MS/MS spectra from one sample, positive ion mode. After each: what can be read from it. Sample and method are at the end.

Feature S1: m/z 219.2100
81.070 28 C6H9+
93.070 30 C7H9+
95.085 26 C7H11+
107.085 31 C8H11+
109.101 15 C8H13+
121.101 47 C9H13+
135.117 57 C10H15+
137.132 14 C10H17+
137.923 31
149.133 42 C11H17+
153.937 14
155.933 48
163.148 30 C12H19+
219.211 100 C16H27+ (precursor)
-> Composition C16H27+; not identified further. (p = 0.99). RT 7.0 min.

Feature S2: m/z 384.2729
57.070 22 C4H9+
69.070 59 C5H9+
71.086 17 C5H11+
83.085 28 C6H11+
97.101 23 C7H13+
111.080 40 C7H11O+
111.117 20 C8H15+
125.133 27 C9H17+
130.050 42 C5H8NO3+
148.060 100 C5H10NO4+
219.210 26 C16H27+
237.221 19 C16H29O+
343.131 23
384.272 19 C21H38NO5+ (precursor)
-> Composition C21H38NO5+; not identified further. (p = 0.99). RT 7.0 min.

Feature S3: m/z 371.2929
81.070 35 C6H9+
95.086 36 C7H11+
107.085 25 C8H11+
109.101 38 C8H13+
121.101 25 C9H13+
135.117 37 C10H15+
147.117 31 C11H15+
149.133 37 C11H17+
161.132 30 C12H17+
175.148 24 C13H19+
215.179 48 C16H23+
235.169 24 C15H23O2+
261.185 36 C17H25O2+
371.294 100 C25H39O2+ (precursor)
-> Composition C25H39O2+; not identified further. (p = 1.00). RT 7.1 min.

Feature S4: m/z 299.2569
55.055 14 C4H7+
57.070 22 C4H9+
69.070 100 C5H9+
83.086 44 C6H11+
95.086 28 C7H11+
97.101 64 C7H13+
109.101 47 C8H13+
111.117 25 C8H15+
113.060 29 C6H9O2+
123.117 14 C9H15+
137.096 35 C9H13O+
155.107 44 C9H15O2+
161.132 15
179.143 16
-> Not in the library, but it fragments like FA 16:1 offset by +44.0262 = +C2H4O. Formula C18H34O3, [M+H]+. The scaffold is a hypothesis. RT 7.1 min.

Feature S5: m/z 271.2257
57.070 17 C4H9+
69.070 28 C5H9+
81.070 22 C6H9+
83.086 22 C6H11+
85.101 68 C6H13+
95.085 35 C7H11+
97.101 30 C7H13+
107.086 18 C8H11+
109.101 20 C8H13+
111.117 13 C8H15+
113.096 100 C7H13O+
123.117 15 C9H15+
133.101 15 C10H13+
217.195 17 C16H25+
-> Likely formula C16H30O3 ([M+H]+, ion C16H31O3+). (p = 0.88). RT 7.2 min.

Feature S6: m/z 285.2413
55.055 38 C4H7+
57.070 31 C4H9+
69.070 85 C5H9+
81.070 33 C6H9+
83.086 100 C6H11+
95.085 37 C7H11+
97.101 86 C7H13+
109.101 49 C8H13+
113.060 92 C6H9O2+
123.117 31 C9H15+
137.132 29 C10H17+
147.117 23 C11H15+
165.127 31
221.997 22
-> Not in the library, but it fragments like 16-hydroxypalmitic acid (O=C(O)CCCCCCCCCCCCCCCO) offset by +12.0000 = +C. So [M+H]+ of C17H32O3. The link is tentative. RT 7.2 min.

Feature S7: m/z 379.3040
57.070 11 C4H9+
71.086 18 C5H11+
85.101 18 C6H13+
89.060 100 C4H9O2+
133.086 41 C6H13O3+
137.069 5
-> Composition C20H43O6+; not identified further. (p = 1.00). RT 7.3 min.

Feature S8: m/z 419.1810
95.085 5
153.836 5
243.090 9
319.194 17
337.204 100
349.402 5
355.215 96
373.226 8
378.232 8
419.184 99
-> No confident match or formula. RT 7.3 min.

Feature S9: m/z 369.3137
95.085 22 C7H11+
109.101 27 C8H13+
113.096 27 C7H13O+
121.101 22 C9H13+
135.117 36 C10H15+
147.117 26 C11H15+
161.133 25 C12H17+
187.148 27 C14H19+
189.164 27 C14H21+
215.179 43 C16H23+
243.211 21 C18H27+
257.226 32 C19H29+
351.304 73 C26H39+
369.315 100 C26H41O+ (precursor)
-> Composition C26H41O+; not identified further. Likely class: Steroids and steroid derivatives. (p = 1.00). RT 7.4 min.

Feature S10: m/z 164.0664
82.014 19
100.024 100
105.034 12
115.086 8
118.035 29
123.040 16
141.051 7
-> Unknown. RT 7.4 min.

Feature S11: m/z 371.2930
81.070 26 C6H9+
95.086 44 C7H11+
101.060 19 C5H9O2+
107.085 26 C8H11+
109.101 24 C8H13+
121.101 30 C9H13+
129.055 29
135.117 32 C10H15+
163.148 20 C12H19+
175.148 26 C13H19+
189.163 27 C14H21+
289.216 100 C19H29O2+
301.216 71 C20H29O2+
371.293 54 C25H39O2+ (precursor)
-> Likely formula C25H42O4 ([M+H-2H2O]+, ion C25H39O2+). (p = 0.76). RT 7.4 min.
Ranked candidates for C25H42O4 [M+H-2H2O]+: CC(CCC(=O)O)C1CCC2C3C(O)C(C)C4CC(O)CCC4(C)C3CCC12C: 0.06 | CC(CCC(=O)O)C1CCC2C3C(O)CC4CC(O)CC(C)C4(C)C3CCC12C: 0.04 | not listed: 0.90

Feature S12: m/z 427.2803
56.028 1
89.059 2
95.085 2 C7H11+
113.070 2
133.086 2
165.091 17 C10H13O2+
189.873 1
199.039 3
217.049 7
288.979 2
342.988 2
385.229 2
398.309 1
427.280 100 C25H40NaO4+ (precursor)
-> methyl (3alpha)-3-hydroxy-12-oxocholan-24-oate, COC(=O)CCC(C)C1CCC2C3CCC4CC(O)CCC4(C)C3CC(=O)C12C or a close isomer (C25H40O4, [M+Na]+). Likely class: Steroids and steroid derivatives. This ion alone may not settle the call. (p = 0.91). RT 7.4 min.

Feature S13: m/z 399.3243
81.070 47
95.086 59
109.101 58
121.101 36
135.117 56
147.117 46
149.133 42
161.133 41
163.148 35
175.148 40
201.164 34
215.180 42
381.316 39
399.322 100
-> No confident match or formula. RT 7.5 min.

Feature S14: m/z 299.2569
57.070 27 C4H9+
69.070 100 C5H9+
71.086 20 C5H11+
81.070 20 C6H9+
83.085 60 C6H11+
95.085 29 C7H11+
97.101 76 C7H13+
109.101 27 C8H13+
111.117 37 C8H15+
113.060 57 C6H9O2+
137.096 20 C9H13O+
155.107 19 C9H15O2+
189.016 28
203.069 20
-> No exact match. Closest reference: FA 16:1 ([M+H]+ 255.2319), shifted by +44.0262 (+C2H4O). Likely C18H34O3, observed as [M+H]+. The scaffold is a hypothesis. RT 7.5 min.

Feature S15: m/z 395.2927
95.085 40 C7H11+
109.101 38 C8H13+
121.101 25 C9H13+
135.117 46 C10H15+
147.117 36 C11H15+
149.133 31 C11H17+
161.132 39 C12H17+
173.132 26 C13H17+
175.148 29 C13H19+
189.006 28
201.164 29 C15H21+
215.179 51 C16H23+
299.200 23 C20H27O2+
395.294 100 C27H39O2+ (precursor)
-> Ion formula probably C27H39O2+. (p = 0.70). RT 7.5 min.

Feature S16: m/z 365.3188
81.070 12 C6H9+
95.085 16 C7H11+
107.085 12 C8H11+
109.101 14 C8H13+
135.117 15 C10H15+
147.117 16 C11H15+
149.133 12 C11H17+
161.133 13 C12H17+
163.148 11 C12H19+
215.179 11 C16H23+
255.211 22 C19H27+
269.226 11 C20H29+
283.242 13 C21H31+
365.320 100 C27H41+ (precursor)
-> Composition C27H41+; not identified further. (p = 0.99). RT 7.6 min.

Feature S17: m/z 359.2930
81.070 58 C6H9+
95.085 79 C7H11+
107.085 30 C8H11+
109.101 52 C8H13+
121.101 61 C9H13+
123.117 22 C9H15+
135.117 100 C10H15+
149.133 80 C11H17+
163.148 47 C12H19+
177.128 22 C12H17O+
181.122 21 C11H17O2+
195.138 39 C12H19O2+
249.185 21 C16H25O2+
359.294 57 C24H39O2+ (precursor)
-> Composition C24H39O2+; not identified further. Likely class: Steroids and steroid derivatives. (p = 1.00). RT 7.6 min.

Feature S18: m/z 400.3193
81.070 32 C6H9+
95.085 49 C7H11+
109.101 37 C8H13+
121.101 31 C9H13+
135.117 51 C10H15+
149.133 51 C11H17+
163.148 35 C12H19+
177.164 27 C13H21+
195.138 24 C12H19O2+
249.185 28 C16H25O2+
263.200 21 C17H27O2+
323.273 39 C24H35+
341.283 33 C24H37O+
359.294 100 C24H39O2+
-> Composition C26H42NO2+; not identified further. (p = 0.97). RT 7.7 min.

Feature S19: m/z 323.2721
81.070 7 C6H9+
95.085 7 C7H11+
107.085 7 C8H11+
109.101 9 C8H13+
135.117 10 C10H15+
159.117 8 C12H15+
161.132 9 C12H17+
187.148 14 C14H19+
201.163 7 C15H21+
213.164 26 C16H21+
215.179 7 C16H23+
227.179 11 C17H23+
229.195 7 C17H25+
323.273 100 C24H35+ (precursor)
-> Composition C24H35+; not identified further. (p = 0.94) May be an in-source fragment of S18. RT 7.7 min.

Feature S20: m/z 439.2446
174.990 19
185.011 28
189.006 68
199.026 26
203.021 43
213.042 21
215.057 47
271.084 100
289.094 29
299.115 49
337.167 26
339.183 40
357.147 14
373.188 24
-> No confident match or formula. RT 7.7 min.

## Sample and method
Organism or sample type: Felis chaus
Mass spectrometer: Q Exactive
Sample: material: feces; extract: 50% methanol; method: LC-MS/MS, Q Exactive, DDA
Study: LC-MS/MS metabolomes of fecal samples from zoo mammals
Tags: Feces
Repository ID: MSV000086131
